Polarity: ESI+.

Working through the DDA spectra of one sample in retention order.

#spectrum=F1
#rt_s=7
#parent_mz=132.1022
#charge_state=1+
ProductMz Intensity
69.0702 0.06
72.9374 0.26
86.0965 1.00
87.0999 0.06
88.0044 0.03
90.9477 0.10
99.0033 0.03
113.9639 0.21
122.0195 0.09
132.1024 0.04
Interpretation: Ion C6H14NO2+, likely [M+H]+ of C6H13NO2; structure open. Class: Carboxylic acids and derivatives.
Structure candidates for C6H13NO2 [M+H]+, most likely first: 23% Leucine, CC(C)CC(N)C(=O)O | 12% Isoleucine, CCC(C)C(N)C(=O)O | 5% Norleucine, CCCCC(N)C(=O)O | 60% other
Annotated peaks: 132.1024 C6H14NO2+ (precursor) | 86.0965 C5H12N+ (CH2O2 lost) | 69.0702 C5H9+ (CH5NO2 lost)

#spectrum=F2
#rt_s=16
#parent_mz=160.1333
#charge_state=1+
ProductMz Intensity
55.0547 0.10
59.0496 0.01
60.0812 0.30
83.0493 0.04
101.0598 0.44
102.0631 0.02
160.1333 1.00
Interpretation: Composition C8H18NO2+; not identified further.
Annotated peaks: 160.1333 C8H18NO2+ (precursor) | 101.0598 C5H9O2+ (C3H9N lost) | 83.0493 C5H7O+ (C3H11NO lost) | 60.0812 C3H10N+ | 55.0547 C4H7+

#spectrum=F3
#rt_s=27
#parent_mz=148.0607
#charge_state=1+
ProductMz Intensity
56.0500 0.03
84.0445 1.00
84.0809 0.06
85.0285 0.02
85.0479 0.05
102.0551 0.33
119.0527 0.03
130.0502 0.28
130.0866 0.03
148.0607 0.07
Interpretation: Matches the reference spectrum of glutamic acid. Formula C5H9NO4, ion [M+H]+, structure NC(CCC(=O)O)C(=O)O. Isomers are not excluded. (Organic acids and derivatives > Carboxylic acids and derivatives).
Annotated peaks: 148.0607 C5H10NO4+ (precursor) | 130.0502 C5H8NO3+ (H2O lost) | 102.0551 C4H8NO2+ (CH2O2 lost) | 85.0285 C4H5O2+ (CH5NO2 lost) | 84.0445 C4H6NO+ (CH2O2 + H2O lost) | 56.0500 C3H6N+ (C2H4O4 lost)

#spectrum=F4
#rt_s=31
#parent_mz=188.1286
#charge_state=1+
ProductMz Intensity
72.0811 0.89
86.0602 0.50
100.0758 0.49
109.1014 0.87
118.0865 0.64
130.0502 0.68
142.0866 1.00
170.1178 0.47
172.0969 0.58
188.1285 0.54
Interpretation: Ion C9H18NO3+, likely [M+H]+ of C9H17NO3; structure open.
Annotated peaks: 188.1285 C9H18NO3+ (precursor) | 172.0969 C8H14NO3+ (CH4 lost) | 170.1178 C9H16NO2+ (H2O lost) | 142.0866 C7H12NO2+ (C2H6O lost) | 130.0502 C5H8NO3+ (C4H10 lost) | 118.0865 C5H12NO2+ (C4H6O lost) | 109.1014 C8H13+ (CH5NO3 lost) | 100.0758 C5H10NO+ (C4H8O2 lost) | 86.0602 C4H8NO+ | 72.0811 C4H10N+

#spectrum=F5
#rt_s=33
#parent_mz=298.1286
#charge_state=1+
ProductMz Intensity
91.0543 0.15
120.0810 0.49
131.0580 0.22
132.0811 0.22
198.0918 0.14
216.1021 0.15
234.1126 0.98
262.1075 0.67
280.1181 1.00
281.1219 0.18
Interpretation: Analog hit: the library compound | O=CC(NC(Cc1ccccc1)C(=O)O)C(O)C(O)C(O)CO | [M+H]+ | delta -30.0106 | -CH2O. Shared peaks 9, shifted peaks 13. So [M+H]+ of C14H19NO6. The link is tentative.
Annotated peaks: 280.1181 C14H18NO5+ (H2O lost) | 262.1075 C14H16NO4+ (2 H2O lost) | 234.1126 C13H16NO3+ (CH2O2 + H2O lost) | 216.1021 C13H14NO2+ (CH6O4 lost) | 198.0918 C13H12NO+ | 132.0811 C9H10N+ | 120.0810 C8H10N+ | 91.0543 C7H7+

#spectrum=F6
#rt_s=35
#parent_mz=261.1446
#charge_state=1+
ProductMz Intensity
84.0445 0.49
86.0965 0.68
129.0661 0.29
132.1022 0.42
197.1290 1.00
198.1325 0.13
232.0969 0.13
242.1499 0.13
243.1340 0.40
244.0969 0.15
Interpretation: Ion C11H21N2O5+, likely [M+H]+ of C11H20N2O5; structure open. Class: Carboxylic acids and derivatives.
Structure candidates for C11H20N2O5 [M+H]+, most likely first: 43% glutamylisoleucine, CCC(C)C(NC(=O)C(N)CCC(=O)O)C(=O)O | 3% Glu-Leu, CC(C)CC(NC(=O)C(N)CCC(=O)O)C(=O)O | 3% gamma-Glu-Ile, CCC(C)C(NC(=O)CCC(N)C(=O)O)C(=O)O | 51% other
Annotated peaks: 243.1340 C11H19N2O4+ (H2O lost) | 197.1290 C10H17N2O2+ (CH2O2 + H2O lost) | 132.1022 C6H14NO2+ | 129.0661 C5H9N2O2+ | 86.0965 C5H12N+ | 84.0445 C4H6NO+

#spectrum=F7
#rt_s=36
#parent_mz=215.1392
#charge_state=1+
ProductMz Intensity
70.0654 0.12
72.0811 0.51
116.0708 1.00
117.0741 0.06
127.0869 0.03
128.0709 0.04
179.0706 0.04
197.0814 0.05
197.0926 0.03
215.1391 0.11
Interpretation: Putatively Valylproline (C10H18N2O3, [M+H]+): CC(C)C(N)C(=O)N1CCCC1C(=O)O. (Organic acids and derivatives / Carboxylic acids and derivatives).
Annotated peaks: 215.1391 C10H19N2O3+ (precursor) | 116.0708 C5H10NO2+ from *N1CCCC1C(=O)O | 72.0811 C4H10N+ valine immonium | 70.0654 C4H8N+ pyrrolinium (proline/pyrrolidine immonium)

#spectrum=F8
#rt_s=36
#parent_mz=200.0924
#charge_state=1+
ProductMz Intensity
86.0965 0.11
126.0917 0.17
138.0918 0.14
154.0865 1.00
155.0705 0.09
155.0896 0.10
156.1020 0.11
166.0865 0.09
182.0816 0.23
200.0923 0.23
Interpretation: Best ion formula, uncertain: C9H14NO4+.
Annotated peaks: 200.0923 C9H14NO4+ (precursor) | 182.0816 C9H12NO3+ (H2O lost) | 156.1020 C8H14NO2+ (CO2 lost) | 155.0705 C8H11O3+ (CH3NO lost) | 154.0865 C8H12NO2+ (CH2O2 lost) | 138.0918 C8H12NO+ (CH2O3 lost) | 126.0917 C7H12NO+ (C2H2O3 lost) | 86.0965 C5H12N+

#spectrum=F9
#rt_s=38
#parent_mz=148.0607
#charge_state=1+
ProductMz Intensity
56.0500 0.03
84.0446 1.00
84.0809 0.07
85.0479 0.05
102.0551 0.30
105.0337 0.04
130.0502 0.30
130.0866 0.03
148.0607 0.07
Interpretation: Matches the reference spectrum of glutamic acid. Formula C5H9NO4, ion [M+H]+, structure NC(CCC(=O)O)C(=O)O. Class: Organic acids and derivatives / Carboxylic acids and derivatives.
Annotated peaks: 148.0607 C5H10NO4+ (precursor) | 130.0502 C5H8NO3+ (H2O lost) | 102.0551 C4H8NO2+ (CH2O2 lost) | 84.0446 C4H6NO+ (CH2O2 + H2O lost) | 56.0500 C3H6N+ (C2H4O4 lost)

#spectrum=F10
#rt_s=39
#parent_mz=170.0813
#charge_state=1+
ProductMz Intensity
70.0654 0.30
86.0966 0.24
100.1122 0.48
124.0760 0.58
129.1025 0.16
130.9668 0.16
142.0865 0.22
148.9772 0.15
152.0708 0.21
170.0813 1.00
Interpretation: Composition C8H12NO3+; not identified further.
Annotated peaks: 170.0813 C8H12NO3+ (precursor) | 152.0708 C8H10NO2+ (H2O lost) | 142.0865 C7H12NO2+ (CO lost) | 124.0760 C7H10NO+ (CH2O2 lost) | 86.0966 C5H12N+ (C3O3 lost) | 70.0654 C4H8N+

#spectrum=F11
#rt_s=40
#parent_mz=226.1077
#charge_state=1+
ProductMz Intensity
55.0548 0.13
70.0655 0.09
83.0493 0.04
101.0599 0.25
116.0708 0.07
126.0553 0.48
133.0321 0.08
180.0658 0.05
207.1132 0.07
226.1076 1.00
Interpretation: Ion C11H16NO4+, likely [M+H]+ of C11H15NO4; structure open.
Structure candidates for C11H15NO4 [M+H]+, most likely first: 17% 5-(3-hydroxy-2-methyl-4-oxo-1-pyridinyl)pentanoic acid, Cc1c(O)c(=O)ccn1CCCCC(=O)O | 6% Cc1cc(O)cc(=O)n1CCCCC(=O)O (in silico) | 77% other
Annotated peaks: 226.1076 C11H16NO4+ (precursor) | 180.0658 C9H10NO3+ (C2H6O lost) | 126.0553 C6H8NO2+ | 116.0708 C5H10NO2+ | 101.0599 C5H9O2+ | 83.0493 C5H7O+ | 70.0655 C4H8N+ | 55.0548 C4H7+

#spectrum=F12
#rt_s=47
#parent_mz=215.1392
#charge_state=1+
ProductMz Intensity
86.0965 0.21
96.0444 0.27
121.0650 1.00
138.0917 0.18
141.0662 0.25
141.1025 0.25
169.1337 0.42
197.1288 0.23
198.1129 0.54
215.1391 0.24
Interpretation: Ion C10H19N2O3+, likely [M+H]+ of C10H18N2O3; structure open.
Annotated peaks: 215.1391 C10H19N2O3+ (precursor) | 198.1129 C10H16NO3+ (NH3 lost) | 197.1288 C10H17N2O2+ (H2O lost) | 169.1337 C9H17N2O+ (CH2O2 lost) | 141.1025 C7H13N2O+ (C3H6O2 lost) | 141.0662 C6H9N2O2+ (C4H10O lost) | 138.0917 C8H12NO+ (C2H7NO2 lost) | 121.0650 C8H9O+ (C2H10N2O2 lost) | 96.0444 C5H6NO+ | 86.0965 C5H12N+

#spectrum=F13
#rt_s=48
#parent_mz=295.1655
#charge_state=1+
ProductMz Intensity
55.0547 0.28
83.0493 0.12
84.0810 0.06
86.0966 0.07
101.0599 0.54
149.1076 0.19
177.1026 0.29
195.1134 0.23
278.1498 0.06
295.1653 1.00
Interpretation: Composition C15H23N2O4+; not identified further.
Annotated peaks: 295.1653 C15H23N2O4+ (precursor) | 195.1134 C10H15N2O2+ | 177.1026 C10H13N2O+ | 149.1076 C9H13N2+ | 101.0599 C5H9O2+ | 86.0966 C5H12N+ | 84.0810 C5H10N+ | 83.0493 C5H7O+ | 55.0547 C4H7+

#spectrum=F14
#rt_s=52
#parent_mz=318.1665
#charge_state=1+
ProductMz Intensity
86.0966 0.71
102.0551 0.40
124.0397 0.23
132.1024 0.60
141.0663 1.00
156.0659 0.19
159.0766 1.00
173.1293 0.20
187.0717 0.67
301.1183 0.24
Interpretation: Ion C13H24N3O6+, likely [M+H]+ of C13H23N3O6; structure open. Class: Carboxylic acids and derivatives.
Structure candidates for C13H23N3O6 [M+H]+, most likely first: 10% Gly-Glu-Ile, CCC(C)C(NC(=O)C(CCC(=O)O)NC(=O)CN)C(=O)O | 9% Gly-Glu-Leu, CC(C)CC(NC(=O)C(CCC(=O)O)NC(=O)CN)C(=O)O | 81% other
Annotated peaks: 187.0717 C7H11N2O4+ | 173.1293 C8H17N2O2+ | 159.0766 C6H11N2O3+ | 156.0659 C7H10NO3+ | 141.0663 C6H9N2O2+ | 132.1024 C6H14NO2+ | 124.0397 C6H6NO2+ | 102.0551 C4H8NO2+ | 86.0966 C5H12N+

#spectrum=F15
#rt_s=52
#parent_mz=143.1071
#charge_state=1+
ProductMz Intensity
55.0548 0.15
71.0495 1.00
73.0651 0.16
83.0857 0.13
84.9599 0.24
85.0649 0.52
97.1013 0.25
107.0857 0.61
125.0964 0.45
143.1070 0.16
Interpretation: Composition C8H15O2+; not identified further.
Annotated peaks: 143.1070 C8H15O2+ (precursor) | 125.0964 C8H13O+ (H2O lost) | 107.0857 C8H11+ (2 H2O lost) | 97.1013 C7H13+ (CH2O2 lost) | 85.0649 C5H9O+ (C3H6O lost) | 83.0857 C6H11+ (C2H4O2 lost) | 73.0651 C4H9O+ (C4H6O lost) | 71.0495 C4H7O+ (C4H8O lost) | 55.0548 C4H7+ (C4H8O2 lost)

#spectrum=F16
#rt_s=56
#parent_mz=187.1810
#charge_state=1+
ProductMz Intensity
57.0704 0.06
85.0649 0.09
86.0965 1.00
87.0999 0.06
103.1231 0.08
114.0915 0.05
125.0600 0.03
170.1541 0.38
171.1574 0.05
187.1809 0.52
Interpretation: Ion C10H23N2O+, likely [M+H]+ of C10H22N2O; structure open. Class: Carboximidic acids and derivatives.
Annotated peaks: 187.1809 C10H23N2O+ (precursor) | 170.1541 C10H20NO+ (NH3 lost) | 114.0915 C6H12NO+ (C4H11N lost) | 103.1231 C5H15N2+ (C5H8O lost) | 86.0965 C5H12N+ | 85.0649 C5H9O+ | 57.0704 C4H9+

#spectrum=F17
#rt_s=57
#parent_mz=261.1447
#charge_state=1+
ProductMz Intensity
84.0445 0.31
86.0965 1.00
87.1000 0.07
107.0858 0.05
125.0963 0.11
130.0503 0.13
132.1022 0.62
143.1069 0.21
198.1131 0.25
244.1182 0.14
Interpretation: Tentative: gamma-Glutamylleucine (C11H20N2O5, [M+H]+), CC(C)CC(NC(=O)CCC(N)C(=O)O)C(=O)O, or a close isomer. Class: Organic acids and derivatives / Carboxylic acids and derivatives.
Annotated peaks: 244.1182 C11H18NO5+ (NH3 lost) | 198.1131 C10H16NO3+ (CH5NO2 lost) | 132.1022 C6H14NO2+ | 130.0503 C5H8NO3+ | 86.0965 C5H12N+ | 84.0445 C4H6NO+

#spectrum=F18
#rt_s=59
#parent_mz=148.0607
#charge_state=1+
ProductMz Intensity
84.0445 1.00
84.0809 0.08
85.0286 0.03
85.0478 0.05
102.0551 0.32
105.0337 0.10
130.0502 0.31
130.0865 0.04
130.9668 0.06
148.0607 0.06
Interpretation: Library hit: glutamic acid; C5H9NO4; [M+H]+; NC(CCC(=O)O)C(=O)O. (Carboxylic acids and derivatives).
Annotated peaks: 148.0607 C5H10NO4+ (precursor) | 130.0502 C5H8NO3+ (H2O lost) | 102.0551 C4H8NO2+ (CH2O2 lost) | 85.0286 C4H5O2+ (CH5NO2 lost) | 84.0445 C4H6NO+ (CH2O2 + H2O lost)

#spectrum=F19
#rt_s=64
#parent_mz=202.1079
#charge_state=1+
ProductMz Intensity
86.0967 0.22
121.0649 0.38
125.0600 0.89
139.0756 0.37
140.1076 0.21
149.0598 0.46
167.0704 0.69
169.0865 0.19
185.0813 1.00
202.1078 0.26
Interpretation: Composition C9H16NO4+; not identified further.
Annotated peaks: 202.1078 C9H16NO4+ (precursor) | 185.0813 C9H13O4+ (NH3 lost) | 167.0704 C9H11O3+ (H2O + NH3 lost) | 149.0598 C9H9O2+ (2 H2O + NH3 lost) | 139.0756 C8H11O2+ (CH5NO2 lost) | 125.0600 C7H9O2+ (C2H7NO2 lost) | 121.0649 C8H9O+ (CH7NO3 lost)

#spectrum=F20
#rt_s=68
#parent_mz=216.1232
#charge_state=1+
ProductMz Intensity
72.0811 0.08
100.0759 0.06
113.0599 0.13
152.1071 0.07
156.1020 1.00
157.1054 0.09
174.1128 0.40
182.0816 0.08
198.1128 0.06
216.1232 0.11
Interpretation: Ion C10H18NO4+, likely [M+H]+ of C10H17NO4; structure open.
Annotated peaks: 216.1232 C10H18NO4+ (precursor) | 198.1128 C10H16NO3+ (H2O lost) | 182.0816 C9H12NO3+ (CH6O lost) | 174.1128 C8H16NO3+ (C2H2O lost) | 156.1020 C8H14NO2+ (C2H4O2 lost) | 152.1071 C9H14NO+ (CH2O2 + H2O lost) | 113.0599 C6H9O2+ | 100.0759 C5H10NO+ | 72.0811 C4H10N+
